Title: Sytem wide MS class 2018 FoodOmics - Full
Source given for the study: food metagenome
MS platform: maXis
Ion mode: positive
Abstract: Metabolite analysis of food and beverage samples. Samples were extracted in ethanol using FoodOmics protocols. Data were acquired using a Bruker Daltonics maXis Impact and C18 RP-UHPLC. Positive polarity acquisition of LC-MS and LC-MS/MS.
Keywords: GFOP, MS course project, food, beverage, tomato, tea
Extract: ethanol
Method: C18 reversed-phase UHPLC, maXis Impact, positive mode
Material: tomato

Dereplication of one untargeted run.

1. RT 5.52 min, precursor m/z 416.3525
{"mz_values": [70.066, 114.090, 121.102, 124.112, 126.128, 131.085, 145.101, 147.115, 148.120, 159.114, 161.132, 162.135, 163.144, 187.151, 199.150, 255.211, 256.215, 273.222, 274.225, 398.343, 399.346, 416.352], "intensity_values": [2, 1, 2, 2, 1, 1, 1, 2, 2, 3, 20, 3, 1, 1, 1, 9, 2, 19, 4, 15, 4, 100], "ion": ["C4H8N+", "", "C9H13+", "C8H14N+", "C8H16N+", "C10H11+", "C11H13+", "", "", "", "C12H17+", "", "", "", "", "C19H27+", "", "C19H29O+", "", "C27H44NO+", "", "precursor"]}
Interpretation: [M+H]+ of C27H45NO2: Tomatidine, CC1CCC2(NC1)OC1CC3C4CCC5CC(O)CCC5(C)C4CCC3(C)C1C2C, or an isomer much like it. Confidence 0.98.
Structure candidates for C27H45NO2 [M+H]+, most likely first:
  0.45 Tomatidine, CC1CCC2(NC1)OC1CC3C4CCC5CC(O)CCC5(C)C4CCC3(C)C1C2C
  0.55 other

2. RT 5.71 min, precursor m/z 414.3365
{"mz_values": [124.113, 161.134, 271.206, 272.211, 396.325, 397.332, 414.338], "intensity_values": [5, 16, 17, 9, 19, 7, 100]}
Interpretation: Not annotated.

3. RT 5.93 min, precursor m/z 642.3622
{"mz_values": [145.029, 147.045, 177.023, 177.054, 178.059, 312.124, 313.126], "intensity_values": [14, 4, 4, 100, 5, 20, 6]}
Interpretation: Unknown.

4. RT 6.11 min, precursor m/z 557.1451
{"mz_values": [165.018, 166.018, 178.997, 183.030, 273.078, 285.075, 286.078], "intensity_values": [100, 4, 3, 16, 4, 38, 4], "ion": ["C8H5O4+", "", "", "", "", "", ""]}
Interpretation: Composition C31H25O10+; not identified further. Confidence 0.95.

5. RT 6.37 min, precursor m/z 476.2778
{"mz_values": [79.055, 81.071, 93.071, 95.086, 107.084, 109.102, 121.102, 131.087, 135.116, 149.130, 261.223, 304.262, 335.259, 336.262], "intensity_values": [4, 4, 6, 10, 4, 7, 6, 4, 7, 3, 4, 7, 100, 27], "ion": ["", "C6H9+", "C7H9+", "C7H11+", "", "C8H13+", "C9H13+", "", "C10H15+", "", "", "", "C21H35O3+", ""]}
Interpretation: Level 3: LPE 18:3 | C23H42NO7P | [M+H]+.

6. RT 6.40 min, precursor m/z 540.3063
{"mz_values": [86.096, 107.086, 146.982, 147.984, 164.992, 335.258, 336.261, 357.238, 481.234, 482.236, 483.240, 540.308], "intensity_values": [6, 4, 100, 4, 4, 61, 17, 9, 57, 17, 4, 24], "ion": ["C5H12N+", "", "C2H5NaO4P+", "", "", "C21H35O3+", "", "", "C23H39NaO7P+", "", "", "precursor"]}
Interpretation: Ion C26H48NNaO7P+, likely [M+Na]+ of C26H48NO7P; structure open. Class: Glycerophospholipids. Confidence 0.98.

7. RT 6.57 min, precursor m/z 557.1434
{"mz_values": [147.044, 153.016, 165.019, 166.024, 183.029, 273.077, 274.078, 285.075, 286.082], "intensity_values": [6, 5, 100, 9, 15, 16, 6, 34, 5], "ion": ["C9H7O2+", "", "C8H5O4+", "", "C8H7O5+", "", "", "C16H13O5+", ""]}
Interpretation: Composition C31H25O10+; not identified further. Confidence 0.95.

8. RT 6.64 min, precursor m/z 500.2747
{"mz_values": [95.086, 109.099, 120.966, 147.117, 164.008, 195.000, 263.235, 337.275, 338.278, 339.283, 359.254, 457.232, 458.235, 473.201, 500.276], "intensity_values": [5, 5, 29, 5, 23, 5, 4, 100, 17, 6, 12, 51, 11, 10, 7], "ion": ["C7H11+", "", "", "C11H15+", "C2H8NNaO4P+", "", "C16H32NaO+", "", "", "", "C21H36NaO3+", "C21H39NaO7P+", "", "", "precursor"]}
Interpretation: Lipid LPE 18:2 (C23H44NO7P, [M+Na]+); chains and positions are not fixed. Confidence 0.92.

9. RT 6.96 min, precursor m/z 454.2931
{"mz_values": [95.084, 109.100, 123.121, 155.010, 282.282, 283.288, 313.274, 314.277, 315.284], "intensity_values": [4, 3, 3, 5, 19, 4, 100, 21, 4], "ion": ["", "", "", "C3H8O5P+", "", "", "C19H37O3+", "", ""]}
Interpretation: Fragments are those of a lysophosphatidylethanolamine. Mass fits LPE 16:0, C21H44NO7P, as [M+H]+.

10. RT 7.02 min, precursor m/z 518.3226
{"mz_values": [86.097, 104.107, 146.981, 184.072, 313.273, 314.282, 459.248, 460.253, 461.257, 518.322], "intensity_values": [4, 16, 19, 9, 17, 4, 100, 23, 6, 14], "ion": ["", "C5H14NO+", "C2H5NaO4P+", "", "C19H37O3+", "", "C21H41NaO7P+", "", "", "precursor"]}
Interpretation: Lipid LPC 16:0 (C24H50NO7P, [M+Na]+); chains and positions are not fixed. Confidence 0.96.

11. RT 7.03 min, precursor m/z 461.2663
{"mz_values": [79.054, 93.071, 95.086, 98.985, 107.085, 119.086, 121.101, 123.116, 127.016, 131.085, 133.105, 135.116, 155.010, 161.127, 175.145, 183.042, 201.053, 243.220, 261.223, 335.259, 336.263, 338.272], "intensity_values": [4, 5, 8, 15, 7, 5, 7, 7, 23, 5, 4, 5, 13, 4, 5, 9, 9, 4, 7, 100, 26, 4], "ion": ["", "C7H9+", "C7H11+", "H4O4P+", "C8H11+", "C9H11+", "C9H13+", "C9H15+", "C2H8O4P+", "", "", "", "C3H8O5P+", "", "", "C5H12O5P+", "C5H14O6P+", "", "", "C21H35O3+", "", ""]}
Interpretation: Ion C23H42O7P+, likely [M+H]+ of C23H41O7P; structure open. Confidence 0.99.
Structure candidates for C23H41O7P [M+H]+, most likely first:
  0.44 CCC=CCC=CCC=CCCCCCCCC(=O)OCC(O)COP(=O)(O)OCC
  0.04 CCC=CCC=CCC=CCCCCCCCC(=O)OC(CO)COP(=O)(O)OCC (in silico)
  0.52 other

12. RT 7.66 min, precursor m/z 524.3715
{"mz_values": [104.107, 125.002, 177.053, 184.073, 185.078, 258.108, 341.310, 342.311, 506.366, 524.372], "intensity_values": [19, 10, 6, 100, 10, 5, 5, 4, 7, 16], "ion": ["C5H14NO+", "", "", "C5H15NO4P+", "", "", "", "", "", "precursor"]}
Interpretation: Lipid: LPC 18:0 (C26H54NO7P, [M+H]+).

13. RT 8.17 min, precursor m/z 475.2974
{"mz_values": [251.046, 252.051, 307.109, 308.114, 309.113, 363.172, 364.175, 419.238], "intensity_values": [100, 12, 87, 18, 4, 86, 23, 7], "ion": ["C12H12O4P+", "", "C16H20O4P+", "", "", "C20H28O4P+", "", ""]}
Interpretation: Ion C28H44O4P+, likely [M+H]+ of C28H43O4P; structure open. Confidence 0.90.
Structure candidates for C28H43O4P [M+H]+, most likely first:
  0.30 bis(2,4-ditert-butylphenyl) hydrogen phosphate, CC(C)(C)c1ccc(OP(=O)(O)Oc2ccc(C(C)(C)C)cc2C(C)(C)C)c(C(C)(C)C)c1
  0.07 bis(2,6-ditert-butylphenyl) hydrogen phosphate, CC(C)(C)c1cccc(C(C)(C)C)c1OP(=O)(O)Oc1c(C(C)(C)C)cccc1C(C)(C)C
  0.04 CC(C)(C)CC(C)(C)c1ccc(OP(=O)(O)Oc2ccc(C(C)(C)CC(C)(C)C)cc2)cc1
  0.03 bis(3,5-ditert-butylphenyl) hydrogen phosphate, CC(C)(C)c1cc(OP(=O)(O)Oc2cc(C(C)(C)C)cc(C(C)(C)C)c2)cc(C(C)(C)C)c1
  0.56 other

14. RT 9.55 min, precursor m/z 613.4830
{"mz_values": [109.101, 119.086, 121.100, 131.085, 133.101, 135.115, 145.102, 147.117, 159.119, 161.134, 171.117, 173.133, 259.206, 261.220, 333.240, 335.258, 336.263, 337.274, 521.441, 595.473, 596.477, 613.483], "intensity_values": [10, 11, 10, 7, 11, 10, 8, 15, 11, 8, 7, 9, 13, 20, 8, 41, 11, 13, 10, 14, 8, 100], "ion": ["C8H13+", "C9H11+", "", "C10H11+", "C10H13+", "", "C11H13+", "C11H15+", "", "", "C13H15+", "C13H17+", "C18H27O+", "", "", "C21H35O3+", "", "C21H37O3+", "", "C39H63O4+", "", "precursor"]}
Interpretation: Ion C39H65O5+, likely [M+H]+ of C39H64O5; structure open. Confidence 0.94.

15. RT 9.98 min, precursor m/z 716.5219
{"mz_values": [95.087, 121.101, 239.238, 245.223, 250.253, 251.258, 262.254, 263.258, 280.264, 306.278, 337.275, 504.476, 516.480, 517.479, 518.489, 534.491, 575.504, 576.508, 577.512, 696.538, 697.544, 713.478], "intensity_values": [4, 4, 6, 6, 9, 3, 90, 14, 13, 6, 4, 5, 17, 6, 5, 11, 100, 46, 8, 4, 3, 3], "ion": ["", "", "C16H31O+", "", "C17H32N+", "", "C18H32N+", "", "C18H34NO+", "C20H36NO+", "C21H37O3+", "C33H62NO2+", "", "", "", "", "C37H67O4+", "", "", "", "", ""]}
Interpretation: [M+H]+ of PE 34:2, C39H74NO8P (rule-based lipid annotation).

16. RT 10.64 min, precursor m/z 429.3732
{"mz_values": [109.101, 121.101, 135.079, 137.097, 149.097, 159.116, 163.113, 165.091, 166.094, 173.133, 175.111, 177.092, 187.114, 191.107, 201.127, 204.114, 205.122, 206.128, 219.139, 233.156, 247.166, 429.374], "intensity_values": [4, 4, 4, 8, 12, 5, 17, 100, 10, 4, 9, 19, 4, 21, 4, 6, 19, 4, 9, 4, 3, 13], "ion": ["C8H13+", "C9H13+", "C9H11O+", "C9H13O+", "C10H13O+", "C12H15+", "", "C10H13O2+", "", "C13H17+", "C12H15O+", "C11H13O2+", "", "C12H15O2+", "", "", "C13H17O2+", "", "C14H19O2+", "", "", "precursor"]}
Interpretation: Composition C29H49O2+; not identified further. Confidence 0.98.
Structure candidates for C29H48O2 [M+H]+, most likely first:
  0.26 Cc1c(C)c2c(c(C)c1O)CCC(C)(C=CCC(C)CCCC(C)CCCC(C)C)O2
  0.74 other
